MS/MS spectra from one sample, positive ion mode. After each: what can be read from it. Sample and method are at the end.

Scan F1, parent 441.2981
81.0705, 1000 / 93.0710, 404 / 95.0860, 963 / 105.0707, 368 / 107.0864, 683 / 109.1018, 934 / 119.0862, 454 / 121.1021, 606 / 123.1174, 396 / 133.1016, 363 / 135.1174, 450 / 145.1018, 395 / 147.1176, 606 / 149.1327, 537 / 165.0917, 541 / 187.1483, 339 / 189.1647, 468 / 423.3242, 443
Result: Level 4: C28H41O4+. RT 324 s.

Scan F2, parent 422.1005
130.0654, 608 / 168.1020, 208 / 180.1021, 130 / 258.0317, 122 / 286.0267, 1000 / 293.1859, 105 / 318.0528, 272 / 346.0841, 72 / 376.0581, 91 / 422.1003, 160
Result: C20H20ClNO7, [M+H]+: O-Des[2-aminoethyl]-O-carboxymethyl dehydroamlodipine or an isomer (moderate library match). CCOC(=O)c1c(COCC(=O)O)nc(C)c(C(=O)OC)c1-c1ccccc1Cl. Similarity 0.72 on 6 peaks. RT 251 s.

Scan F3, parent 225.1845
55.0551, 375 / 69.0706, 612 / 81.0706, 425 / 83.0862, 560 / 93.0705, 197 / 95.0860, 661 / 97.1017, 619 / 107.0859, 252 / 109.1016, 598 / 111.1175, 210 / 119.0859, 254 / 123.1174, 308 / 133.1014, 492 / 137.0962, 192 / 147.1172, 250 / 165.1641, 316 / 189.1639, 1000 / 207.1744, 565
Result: Level 3: related to the [M+H-H2O]+ ion of 16-hydroxypalmitic acid, O=C(O)CCCCCCCCCCCCCCCO, with -C2H6 (-30.0470 Da). 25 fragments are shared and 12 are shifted. That gives C14H25O2+. Treat the relationship as a lead only. RT 356 s.

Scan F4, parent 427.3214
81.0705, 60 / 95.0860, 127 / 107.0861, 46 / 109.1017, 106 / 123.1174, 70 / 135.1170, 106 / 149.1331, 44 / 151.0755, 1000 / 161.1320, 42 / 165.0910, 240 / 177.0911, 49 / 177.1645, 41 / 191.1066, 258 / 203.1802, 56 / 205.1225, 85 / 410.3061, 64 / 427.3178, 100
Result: Ion formula C28H43O3+; adduct and structure open. Likely class: Prenol lipids. RT 346 s.

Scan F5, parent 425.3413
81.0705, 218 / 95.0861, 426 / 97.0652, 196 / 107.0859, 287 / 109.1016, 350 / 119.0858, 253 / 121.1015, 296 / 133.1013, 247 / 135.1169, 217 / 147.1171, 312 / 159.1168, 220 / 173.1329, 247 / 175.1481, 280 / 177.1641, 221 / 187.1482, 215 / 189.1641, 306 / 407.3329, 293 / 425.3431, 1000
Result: Ion formula C29H45O2+; adduct and structure open. RT 288 s.

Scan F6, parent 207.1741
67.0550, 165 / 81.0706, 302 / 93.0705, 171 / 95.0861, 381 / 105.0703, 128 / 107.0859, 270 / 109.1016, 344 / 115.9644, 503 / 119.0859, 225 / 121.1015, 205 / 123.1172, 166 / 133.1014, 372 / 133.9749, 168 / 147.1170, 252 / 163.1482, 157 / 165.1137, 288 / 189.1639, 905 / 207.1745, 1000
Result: Ion formula C14H23O+; adduct and structure open. RT 356 s.

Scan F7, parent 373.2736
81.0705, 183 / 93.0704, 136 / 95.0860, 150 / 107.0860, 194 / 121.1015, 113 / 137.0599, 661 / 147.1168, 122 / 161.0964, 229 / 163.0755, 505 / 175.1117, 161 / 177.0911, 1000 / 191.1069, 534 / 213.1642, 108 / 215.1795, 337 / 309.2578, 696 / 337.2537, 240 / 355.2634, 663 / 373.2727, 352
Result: Ion formula C24H37O3+; adduct and structure open. RT 352 s.

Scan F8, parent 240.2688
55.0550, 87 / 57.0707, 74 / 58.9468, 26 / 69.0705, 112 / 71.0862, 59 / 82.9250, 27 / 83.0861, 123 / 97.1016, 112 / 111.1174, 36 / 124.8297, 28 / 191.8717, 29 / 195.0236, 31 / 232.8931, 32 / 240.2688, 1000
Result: Ion formula C16H34N+; adduct and structure open. RT 302 s.

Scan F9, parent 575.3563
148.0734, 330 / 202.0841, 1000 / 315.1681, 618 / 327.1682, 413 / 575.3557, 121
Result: Unassigned. RT 299 s.

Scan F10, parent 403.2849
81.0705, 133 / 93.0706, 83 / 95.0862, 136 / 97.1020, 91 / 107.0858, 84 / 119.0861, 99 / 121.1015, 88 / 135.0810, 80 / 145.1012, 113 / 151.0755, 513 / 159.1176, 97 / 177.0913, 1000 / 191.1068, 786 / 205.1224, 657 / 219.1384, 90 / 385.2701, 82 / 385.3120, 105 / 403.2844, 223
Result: Ion formula C25H39O4+; adduct and structure open. RT 315 s.

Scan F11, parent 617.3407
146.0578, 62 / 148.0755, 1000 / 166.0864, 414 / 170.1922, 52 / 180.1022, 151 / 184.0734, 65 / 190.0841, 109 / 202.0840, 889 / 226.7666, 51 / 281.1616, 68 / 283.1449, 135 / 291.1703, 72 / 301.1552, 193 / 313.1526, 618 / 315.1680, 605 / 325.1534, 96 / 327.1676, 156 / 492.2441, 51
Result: Not annotated. RT 254 s.

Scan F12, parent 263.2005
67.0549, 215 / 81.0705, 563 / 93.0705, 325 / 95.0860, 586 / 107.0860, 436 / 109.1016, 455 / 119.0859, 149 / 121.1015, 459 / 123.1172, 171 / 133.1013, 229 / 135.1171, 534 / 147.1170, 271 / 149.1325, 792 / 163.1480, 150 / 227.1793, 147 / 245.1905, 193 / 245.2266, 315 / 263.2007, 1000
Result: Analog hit: FA 18:3;O | [M+H-H2O]+ | delta -14.0157 | -CH2. (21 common, 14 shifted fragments) Ion formula C17H27O2+. The formula is firmer than the structure. RT 333 s.

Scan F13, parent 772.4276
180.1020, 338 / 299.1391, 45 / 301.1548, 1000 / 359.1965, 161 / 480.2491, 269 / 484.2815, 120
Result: Unassigned. RT 285 s.

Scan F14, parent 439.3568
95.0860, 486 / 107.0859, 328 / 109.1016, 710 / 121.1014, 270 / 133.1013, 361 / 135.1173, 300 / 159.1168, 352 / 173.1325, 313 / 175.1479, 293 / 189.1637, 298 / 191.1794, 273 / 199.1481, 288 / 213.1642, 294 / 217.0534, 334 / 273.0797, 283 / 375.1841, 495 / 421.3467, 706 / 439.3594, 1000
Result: Ion formula C30H47O2+; adduct and structure open. RT 354 s.

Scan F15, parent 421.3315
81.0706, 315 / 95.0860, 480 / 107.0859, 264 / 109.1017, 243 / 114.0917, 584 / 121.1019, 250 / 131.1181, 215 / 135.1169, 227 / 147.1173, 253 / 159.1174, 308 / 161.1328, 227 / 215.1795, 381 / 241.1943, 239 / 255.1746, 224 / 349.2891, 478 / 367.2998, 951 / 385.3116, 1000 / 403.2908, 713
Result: Ion formula C26H45O4+; adduct and structure open. RT 268 s.

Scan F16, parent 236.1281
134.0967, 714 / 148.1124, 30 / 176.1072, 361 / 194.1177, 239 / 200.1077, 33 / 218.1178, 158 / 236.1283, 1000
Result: Ion formula C13H18NO3+; adduct and structure open. RT 250 s.

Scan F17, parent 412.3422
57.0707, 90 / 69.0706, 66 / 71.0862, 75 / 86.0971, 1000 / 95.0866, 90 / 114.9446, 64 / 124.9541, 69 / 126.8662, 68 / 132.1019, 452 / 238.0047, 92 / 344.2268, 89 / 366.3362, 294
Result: Ion formula C24H46NO4+; adduct and structure open. RT 359 s.

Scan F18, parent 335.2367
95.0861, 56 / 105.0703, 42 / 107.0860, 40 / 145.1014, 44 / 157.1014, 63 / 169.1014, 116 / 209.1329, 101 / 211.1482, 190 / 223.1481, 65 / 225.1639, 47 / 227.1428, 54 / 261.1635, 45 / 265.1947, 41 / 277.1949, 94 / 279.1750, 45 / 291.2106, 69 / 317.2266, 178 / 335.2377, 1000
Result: Ion formula C24H31O+; adduct and structure open. May be an in-source fragment. RT 281 s.

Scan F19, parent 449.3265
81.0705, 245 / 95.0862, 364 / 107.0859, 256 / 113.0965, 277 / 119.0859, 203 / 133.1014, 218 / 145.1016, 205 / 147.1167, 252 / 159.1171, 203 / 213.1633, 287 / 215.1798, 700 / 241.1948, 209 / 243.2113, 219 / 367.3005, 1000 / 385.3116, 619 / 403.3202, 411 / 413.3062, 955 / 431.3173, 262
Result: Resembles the [M+H]+ spectrum of 12-Ketolithocholic acid (CC(CCC(=O)O)C1CCC2C3CCC4CC(O)CCC4(C)C3CC(=O)C12C, m/z 391.2843); the precursor differs by +C3H6O. 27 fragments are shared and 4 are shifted. So [M+H]+ of C27H44O5. The formula is firmer than the structure. RT 289 s.

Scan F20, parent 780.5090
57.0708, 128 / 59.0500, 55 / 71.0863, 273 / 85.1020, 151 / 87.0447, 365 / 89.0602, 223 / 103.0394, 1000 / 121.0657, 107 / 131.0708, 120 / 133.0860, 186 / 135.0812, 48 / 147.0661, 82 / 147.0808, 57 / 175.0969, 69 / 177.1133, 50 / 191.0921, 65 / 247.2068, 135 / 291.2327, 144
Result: C39H74NO14+; most likely C39H70O14 as [M+NH4]+. No structure assigned. RT 340 s.
Candidates for C39H70O14 [M+NH4]+, with the chance of each: 0.43 CCCCCCCCCc1ccc(OCCOCCOCCOCCOCCOCCOCCOCCOCCOCCOCCOCC(=O)O)cc1; 0.06 CCC(C)CCC(CC)c1ccc(OCCOCCOCCOCCOCCOCCOCCOCCOCCOCCOCCOCC(=O)O)cc1; 0.51 other

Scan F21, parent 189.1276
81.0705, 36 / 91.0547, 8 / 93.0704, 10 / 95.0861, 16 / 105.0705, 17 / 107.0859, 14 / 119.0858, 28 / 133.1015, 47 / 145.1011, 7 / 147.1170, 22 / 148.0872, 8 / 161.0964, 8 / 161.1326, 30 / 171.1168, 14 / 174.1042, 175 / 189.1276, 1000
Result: Ion formula C13H17O+; adduct and structure open. RT 314 s.

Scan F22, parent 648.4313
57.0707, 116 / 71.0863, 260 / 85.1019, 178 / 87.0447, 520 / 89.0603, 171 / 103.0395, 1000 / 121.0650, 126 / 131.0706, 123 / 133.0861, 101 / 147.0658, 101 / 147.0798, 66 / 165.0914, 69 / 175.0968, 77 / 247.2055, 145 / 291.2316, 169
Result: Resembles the [M+NH4]+ spectrum of Nonoxynol-9 (CCCCCCCCCc1ccc(OCCOCCOCCOCCOCCOCCOCCOCCOCCO)cc1, m/z 634.4525); the precursor differs by +O -H2. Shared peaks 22, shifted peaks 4. So [M+NH4]+ of C33H58O11. Reads as CH2 oxidized to a carbonyl. Treat the relationship as a lead only. RT 341 s.

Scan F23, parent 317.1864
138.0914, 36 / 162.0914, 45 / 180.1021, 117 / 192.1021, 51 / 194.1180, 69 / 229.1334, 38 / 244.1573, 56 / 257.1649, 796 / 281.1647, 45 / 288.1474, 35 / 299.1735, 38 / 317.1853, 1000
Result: C18H25N2O3+; most likely C18H24N2O3 as [M+H]+. No structure assigned. RT 247 s.

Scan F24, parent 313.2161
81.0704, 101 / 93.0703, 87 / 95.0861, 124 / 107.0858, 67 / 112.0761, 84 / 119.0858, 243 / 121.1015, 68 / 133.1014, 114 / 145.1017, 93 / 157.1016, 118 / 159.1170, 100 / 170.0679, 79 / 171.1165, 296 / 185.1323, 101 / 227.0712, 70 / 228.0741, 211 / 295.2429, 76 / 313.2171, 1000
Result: Ion formula C21H29O2+; adduct and structure open. RT 295 s.
Candidates for C21H28O2 [M+H]+, with the chance of each: 0.20 dydrogesterone, CC(=O)C1CCC2C3C=CC4=CC(=O)CCC4(C)C3CCC12C; 0.80 other

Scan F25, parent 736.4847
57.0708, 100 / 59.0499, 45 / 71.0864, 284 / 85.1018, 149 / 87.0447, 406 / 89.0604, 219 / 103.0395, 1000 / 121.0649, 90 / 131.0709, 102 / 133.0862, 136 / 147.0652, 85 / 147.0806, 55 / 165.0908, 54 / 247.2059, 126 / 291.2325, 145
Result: C37H70NO13+; most likely C37H66O13 as [M+NH4]+. No structure assigned. RT 340 s.
Candidates for C37H66O13 [M+NH4]+, with the chance of each: 0.45 CCCCCCCCCc1ccc(OCCOCCOCCOCCOCCOCCOCCOCCOCCOCCOCC(=O)O)cc1; 0.07 CCC(C)CCC(CC)c1ccc(OCCOCCOCCOCCOCCOCCOCCOCCOCCOCCOCC(=O)O)cc1; 0.48 other

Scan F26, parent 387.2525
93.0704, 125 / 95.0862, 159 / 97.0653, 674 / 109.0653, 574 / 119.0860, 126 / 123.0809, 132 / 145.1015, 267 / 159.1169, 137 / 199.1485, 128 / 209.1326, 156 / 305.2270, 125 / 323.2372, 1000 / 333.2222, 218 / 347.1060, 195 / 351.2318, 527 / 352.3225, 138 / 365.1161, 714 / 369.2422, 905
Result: C24H35O4+; most likely C24H34O4 as [M+H]+. No structure assigned. Likely class: Steroids and steroid derivatives. RT 264 s.
Candidates for C24H34O4 [M+H]+, with the chance of each: 0.39 3,12-Dioxochol-4-en-24-oic Acid, CC(CCC(=O)O)C1CCC2C3CCC4=CC(=O)CCC4(C)C3CC(=O)C12C; 0.61 other

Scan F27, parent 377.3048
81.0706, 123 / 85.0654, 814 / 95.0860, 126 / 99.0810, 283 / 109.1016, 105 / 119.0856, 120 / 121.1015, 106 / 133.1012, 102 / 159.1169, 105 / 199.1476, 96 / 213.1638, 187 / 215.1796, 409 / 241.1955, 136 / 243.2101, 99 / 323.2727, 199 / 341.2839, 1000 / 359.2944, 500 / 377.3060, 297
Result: Ion formula C24H41O3+; adduct and structure open. RT 286 s.

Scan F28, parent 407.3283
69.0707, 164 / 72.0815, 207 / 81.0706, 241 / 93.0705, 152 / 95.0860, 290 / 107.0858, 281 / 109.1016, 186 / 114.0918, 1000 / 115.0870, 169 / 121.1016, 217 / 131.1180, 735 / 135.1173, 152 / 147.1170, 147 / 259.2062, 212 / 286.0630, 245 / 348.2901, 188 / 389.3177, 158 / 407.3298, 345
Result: Ion formula C24H43N2O3+; adduct and structure open. RT 268 s.

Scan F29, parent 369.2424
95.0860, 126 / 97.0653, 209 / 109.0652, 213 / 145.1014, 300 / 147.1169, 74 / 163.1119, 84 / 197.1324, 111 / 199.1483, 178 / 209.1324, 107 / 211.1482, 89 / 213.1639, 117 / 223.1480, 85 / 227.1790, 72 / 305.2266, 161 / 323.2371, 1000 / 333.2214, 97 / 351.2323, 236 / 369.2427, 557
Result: Ion formula C24H33O3+; adduct and structure open. RT 263 s.

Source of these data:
Sample origin: Homo sapiens
MS platform: Q Exactive
Extract: methanol-water (1:1)
Time: visit T2
Treatment: anti-inflammatory diet
Material: feces
Method: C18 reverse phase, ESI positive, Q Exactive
Clinical group: rheumatoid arthritis
Study: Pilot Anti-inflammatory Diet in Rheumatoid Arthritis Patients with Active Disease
